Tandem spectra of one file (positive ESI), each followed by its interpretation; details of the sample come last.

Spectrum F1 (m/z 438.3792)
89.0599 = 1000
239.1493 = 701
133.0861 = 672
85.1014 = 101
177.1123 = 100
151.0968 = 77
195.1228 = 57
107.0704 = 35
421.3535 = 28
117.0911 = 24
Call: Ion C23H52NO6+, likely [M+NH4]+ of C23H48O6; structure open. Eluted at 663 s.
Assigned peaks: m/z 239.1493 C10H23O6+; m/z 195.1228 C8H19O5+; m/z 151.0968 C6H15O4+; m/z 85.1014 C6H13+
Candidates for C23H48O6 [M+NH4]+, with the chance of each: 2-[2-[2-[2-(2-tridecoxyethoxy)ethoxy]ethoxy]ethoxy]ethanol, CCCCCCCCCCCCCOCCOCCOCCOCCOCCO: 30%; other: 70%

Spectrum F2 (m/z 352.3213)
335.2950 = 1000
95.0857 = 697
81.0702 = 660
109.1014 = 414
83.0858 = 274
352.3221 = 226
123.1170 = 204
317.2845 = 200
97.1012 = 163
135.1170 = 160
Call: Composition C22H42NO2+; not identified further. Eluted at 664 s.
Assigned peaks: m/z 352.3221 precursor; m/z 335.2950 C22H39O2+ (NH3 lost); m/z 317.2845 C22H37O+ (H2O + NH3 lost); m/z 135.1170 C10H15+; m/z 123.1170 C9H15+; m/z 109.1014 C8H13+; m/z 97.1012 C7H13+; m/z 95.0857 C7H11+; m/z 83.0858 C6H11+; m/z 81.0702 C6H9+

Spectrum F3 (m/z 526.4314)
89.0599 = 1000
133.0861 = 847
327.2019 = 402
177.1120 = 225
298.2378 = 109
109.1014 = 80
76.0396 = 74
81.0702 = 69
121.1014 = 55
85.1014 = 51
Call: Ion C27H60NO8+, likely [M+NH4]+ of C27H56O8; structure open. Eluted at 664 s.
Assigned peaks: m/z 327.2019 C14H31O8+; m/z 121.1014 C9H13+; m/z 109.1014 C8H13+; m/z 85.1014 C6H13+; m/z 81.0702 C6H9+
Candidates for C27H56O8 [M+NH4]+, with the chance of each: CCCCCCCCCCCCCOCCOCCOCCOCCOCCOCCOCCO: 19%; CCCCCCCCCCCC(C)OCCOCCOCCOCCOCCOCCOCCO (in silico): 10%; other: 71%

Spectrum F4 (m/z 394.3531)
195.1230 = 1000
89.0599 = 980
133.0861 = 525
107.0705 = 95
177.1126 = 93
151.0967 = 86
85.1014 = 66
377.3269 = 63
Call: Ion C21H48NO5+, likely [M+NH4]+ of C21H44O5; structure open. Class: Organooxygen compounds. Eluted at 664 s.
Assigned peaks: m/z 377.3269 C21H45O5+ (NH3 lost); m/z 195.1230 C8H19O5+; m/z 151.0967 C6H15O4+; m/z 107.0705 C4H11O3+; m/z 85.1014 C6H13+
Candidates for C21H44O5 [M+NH4]+, with the chance of each: 2-[2-[2-(2-tridecoxyethoxy)ethoxy]ethoxy]ethanol, CCCCCCCCCCCCCOCCOCCOCCOCCO: 13%; 2-[2-[2-(2-tridecan-7-yloxyethoxy)ethoxy]ethoxy]ethanol, CCCCCCC(CCCCCC)OCCOCCOCCOCCO: 6%; CCCCCCCCCCCC(C)OCCOCCOCCOCCO (in silico): 4%; other: 77%

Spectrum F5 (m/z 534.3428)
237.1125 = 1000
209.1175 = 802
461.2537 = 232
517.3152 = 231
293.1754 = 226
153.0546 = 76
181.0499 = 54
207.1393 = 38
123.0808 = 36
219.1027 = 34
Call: Ion C30H48NO7+, likely [M+NH4]+ of C30H44O7; structure open. Eluted at 665 s.
Assigned peaks: m/z 517.3152 C30H45O7+ (NH3 lost); m/z 461.2537 C26H37O7+ (C4H11N lost); m/z 293.1754 C17H25O4+; m/z 237.1125 C13H17O4+; m/z 209.1175 C12H17O3+; m/z 181.0499 C9H9O4+; m/z 153.0546 C8H9O3+

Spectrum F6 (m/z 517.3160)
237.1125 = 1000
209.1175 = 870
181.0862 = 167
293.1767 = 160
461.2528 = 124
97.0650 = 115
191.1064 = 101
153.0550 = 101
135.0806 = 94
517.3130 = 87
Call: Composition C30H45O7+; not identified further. Eluted at 665 s.
Assigned peaks: m/z 517.3130 precursor; m/z 461.2528 C26H37O7+ (C4H8 lost); m/z 237.1125 C13H17O4+; m/z 209.1175 C12H17O3+; m/z 191.1064 C12H15O2+; m/z 181.0862 C10H13O3+; m/z 153.0550 C8H9O3+; m/z 135.0806 C9H11O+; m/z 97.0650 C6H9O+

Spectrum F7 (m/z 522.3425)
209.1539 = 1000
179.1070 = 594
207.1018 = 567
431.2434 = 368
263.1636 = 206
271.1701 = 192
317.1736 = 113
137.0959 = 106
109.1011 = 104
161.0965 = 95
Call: Ion C29H48NO7+, likely [M+NH4]+ of C29H44O7; structure open. Eluted at 667 s.
Assigned peaks: m/z 271.1701 C18H23O2+; m/z 263.1636 C16H23O3+; m/z 209.1539 C13H21O2+; m/z 207.1018 C12H15O3+; m/z 179.1070 C11H15O2+; m/z 161.0965 C11H13O+; m/z 137.0959 C9H13O+; m/z 109.1011 C8H13+

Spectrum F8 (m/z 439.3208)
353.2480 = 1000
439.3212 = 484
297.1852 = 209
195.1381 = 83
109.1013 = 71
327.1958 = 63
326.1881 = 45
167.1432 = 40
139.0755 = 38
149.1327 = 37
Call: Composition C29H43O3+; not identified further. Eluted at 671 s.
Assigned peaks: m/z 439.3212 precursor; m/z 353.2480 C24H33O2+ (C5H10O lost); m/z 327.1958 C21H27O3+; m/z 297.1852 C20H25O2+; m/z 195.1381 C12H19O2+; m/z 109.1013 C8H13+

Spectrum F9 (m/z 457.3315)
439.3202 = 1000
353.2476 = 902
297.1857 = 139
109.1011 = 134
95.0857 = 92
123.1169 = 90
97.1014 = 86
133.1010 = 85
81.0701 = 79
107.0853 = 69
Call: Composition C29H45O4+; not identified further. Eluted at 672 s.
Assigned peaks: m/z 439.3202 C29H43O3+ (H2O lost); m/z 353.2476 C24H33O2+; m/z 297.1857 C20H25O2+; m/z 133.1010 C10H13+; m/z 123.1169 C9H15+; m/z 109.1011 C8H13+; m/z 107.0853 C8H11+; m/z 97.1014 C7H13+; m/z 95.0857 C7H11+; m/z 81.0701 C6H9+

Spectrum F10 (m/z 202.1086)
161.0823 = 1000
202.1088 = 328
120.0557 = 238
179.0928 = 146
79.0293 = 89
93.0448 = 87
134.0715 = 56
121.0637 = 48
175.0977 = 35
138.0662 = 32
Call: Composition C10H12N5+; not identified further. Eluted at 676 s.
Assigned peaks: m/z 202.1088 precursor; m/z 161.0823 C8H9N4+ (C2H3N lost); m/z 134.0715 C7H8N3+ (C3H4N2 lost); m/z 120.0557 C6H6N3+ (C4H6N2 lost); m/z 93.0448 C5H5N2+; m/z 79.0293 C4H3N2+

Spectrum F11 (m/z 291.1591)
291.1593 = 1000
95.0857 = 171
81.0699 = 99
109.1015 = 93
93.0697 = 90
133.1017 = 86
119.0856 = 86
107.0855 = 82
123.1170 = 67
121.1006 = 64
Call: Tentative composition C17H23O4+. Eluted at 678 s.
Assigned peaks: m/z 291.1593 precursor; m/z 133.1017 C10H13+; m/z 123.1170 C9H15+; m/z 121.1006 C9H13+; m/z 119.0856 C9H11+; m/z 109.1015 C8H13+; m/z 107.0855 C8H11+; m/z 95.0857 C7H11+; m/z 93.0697 C7H9+; m/z 81.0699 C6H9+

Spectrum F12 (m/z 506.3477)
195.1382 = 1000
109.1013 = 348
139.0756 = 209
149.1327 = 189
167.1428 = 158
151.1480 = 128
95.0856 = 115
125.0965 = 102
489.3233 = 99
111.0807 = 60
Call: Composition C29H48NO6+; not identified further. Eluted at 678 s.
Assigned peaks: m/z 195.1382 C12H19O2+; m/z 167.1428 C11H19O+; m/z 151.1480 C11H19+; m/z 149.1327 C11H17+; m/z 139.0756 C8H11O2+; m/z 125.0965 C8H13O+; m/z 111.0807 C7H11O+; m/z 109.1013 C8H13+; m/z 95.0856 C7H11+

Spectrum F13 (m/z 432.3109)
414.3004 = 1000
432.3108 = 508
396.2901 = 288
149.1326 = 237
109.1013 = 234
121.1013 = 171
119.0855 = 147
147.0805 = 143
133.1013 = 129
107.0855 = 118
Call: Composition C26H42NO4+; not identified further. Eluted at 688 s.
Assigned peaks: m/z 432.3108 precursor; m/z 414.3004 C26H40NO3+ (H2O lost); m/z 396.2901 C26H38NO2+ (2 H2O lost); m/z 149.1326 C11H17+; m/z 147.0805 C10H11O+; m/z 133.1013 C10H13+; m/z 121.1013 C9H13+; m/z 119.0855 C9H11+; m/z 109.1013 C8H13+; m/z 107.0855 C8H11+

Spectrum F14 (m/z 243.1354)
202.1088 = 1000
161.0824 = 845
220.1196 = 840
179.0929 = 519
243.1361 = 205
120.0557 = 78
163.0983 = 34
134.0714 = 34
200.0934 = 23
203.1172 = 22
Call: Composition C12H15N6+; not identified further. This ion alone may not settle the call. Eluted at 690 s.
Assigned peaks: m/z 243.1361 precursor; m/z 202.1088 C10H12N5+ (C2H3N lost); m/z 161.0824 C8H9N4+ (C4H6N2 lost); m/z 120.0557 C6H6N3+

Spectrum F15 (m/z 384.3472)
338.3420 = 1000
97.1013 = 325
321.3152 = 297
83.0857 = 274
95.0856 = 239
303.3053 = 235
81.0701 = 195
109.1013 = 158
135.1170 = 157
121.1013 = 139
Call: Ion C23H46NO3+, likely [M+H]+ of C23H45NO3; structure open. Eluted at 692 s.
Assigned peaks: m/z 338.3420 C22H44NO+ (CH2O2 lost); m/z 321.3152 C22H41O+ (CH5NO2 lost); m/z 303.3053 C22H39+ (CH7NO3 lost); m/z 135.1170 C10H15+; m/z 121.1013 C9H13+; m/z 109.1013 C8H13+; m/z 97.1013 C7H13+; m/z 95.0856 C7H11+; m/z 83.0857 C6H11+; m/z 81.0701 C6H9+
Candidates for C23H45NO3 [M+H]+, with the chance of each: 23-amino-23-oxotricosanoic acid, NC(=O)CCCCCCCCCCCCCCCCCCCCCC(=O)O: 14%; other: 86%

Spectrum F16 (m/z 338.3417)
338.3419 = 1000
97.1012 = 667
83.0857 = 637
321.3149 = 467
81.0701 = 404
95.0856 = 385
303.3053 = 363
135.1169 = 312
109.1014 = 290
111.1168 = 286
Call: Composition C22H44NO+; not identified further. Eluted at 692 s.
Assigned peaks: m/z 338.3419 precursor; m/z 321.3149 C22H41O+ (NH3 lost); m/z 303.3053 C22H39+ (H2O + NH3 lost); m/z 135.1169 C10H15+; m/z 111.1168 C8H15+; m/z 109.1014 C8H13+; m/z 97.1012 C7H13+; m/z 95.0856 C7H11+; m/z 83.0857 C6H11+; m/z 81.0701 C6H9+

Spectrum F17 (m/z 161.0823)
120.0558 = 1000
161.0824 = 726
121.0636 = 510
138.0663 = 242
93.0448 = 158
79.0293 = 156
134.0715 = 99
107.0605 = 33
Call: Composition C8H9N4+; not identified further. Eluted at 695 s.
Assigned peaks: m/z 161.0824 precursor; m/z 134.0715 C7H8N3+ (HCN lost); m/z 121.0636 C6H7N3+•; m/z 120.0558 C6H6N3+ (C2H3N lost); m/z 93.0448 C5H5N2+ (C3H4N2 lost); m/z 79.0293 C4H3N2+ (C4H6N2 lost)

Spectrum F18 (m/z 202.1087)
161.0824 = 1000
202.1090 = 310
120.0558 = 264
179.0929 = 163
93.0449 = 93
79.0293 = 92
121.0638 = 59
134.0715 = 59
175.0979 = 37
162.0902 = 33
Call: Composition C10H12N5+; not identified further. Eluted at 703 s.
Assigned peaks: m/z 202.1090 precursor; m/z 161.0824 C8H9N4+ (C2H3N lost); m/z 134.0715 C7H8N3+ (C3H4N2 lost); m/z 120.0558 C6H6N3+ (C4H6N2 lost); m/z 93.0449 C5H5N2+; m/z 79.0293 C4H3N2+

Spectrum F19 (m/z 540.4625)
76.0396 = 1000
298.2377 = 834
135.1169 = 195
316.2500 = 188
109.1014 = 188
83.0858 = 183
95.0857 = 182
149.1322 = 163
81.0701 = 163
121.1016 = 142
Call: Composition C32H62NO5+; not identified further. Class: Carboxylic acids and derivatives. Eluted at 705 s.
Assigned peaks: m/z 298.2377 C17H32NO3+; m/z 149.1322 C11H17+; m/z 135.1169 C10H15+; m/z 121.1016 C9H13+; m/z 109.1014 C8H13+; m/z 95.0857 C7H11+; m/z 83.0858 C6H11+; m/z 81.0701 C6H9+; m/z 76.0396 C2H6NO2+

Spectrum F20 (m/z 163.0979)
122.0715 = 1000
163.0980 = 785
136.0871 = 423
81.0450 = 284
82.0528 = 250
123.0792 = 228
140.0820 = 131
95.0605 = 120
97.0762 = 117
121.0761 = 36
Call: Composition C8H11N4+; not identified further. Eluted at 705 s.
Assigned peaks: m/z 163.0980 precursor; m/z 136.0871 C7H10N3+ (HCN lost); m/z 123.0792 C6H9N3+•; m/z 122.0715 C6H8N3+ (C2H3N lost); m/z 97.0762 C5H9N2+ (C3H2N2 lost); m/z 95.0605 C5H7N2+ (C3H4N2 lost); m/z 81.0450 C4H5N2+ (C4H6N2 lost)

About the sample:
Source given for the study: environmental samples
Mass spectrometer: Q Exactive
Preparation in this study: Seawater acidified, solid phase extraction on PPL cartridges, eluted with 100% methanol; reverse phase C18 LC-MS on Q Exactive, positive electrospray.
Extract: solid phase extraction (PPL), methanol
Method: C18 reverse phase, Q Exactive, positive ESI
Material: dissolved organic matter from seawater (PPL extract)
Project: Lab ETNP 2017 and 2018
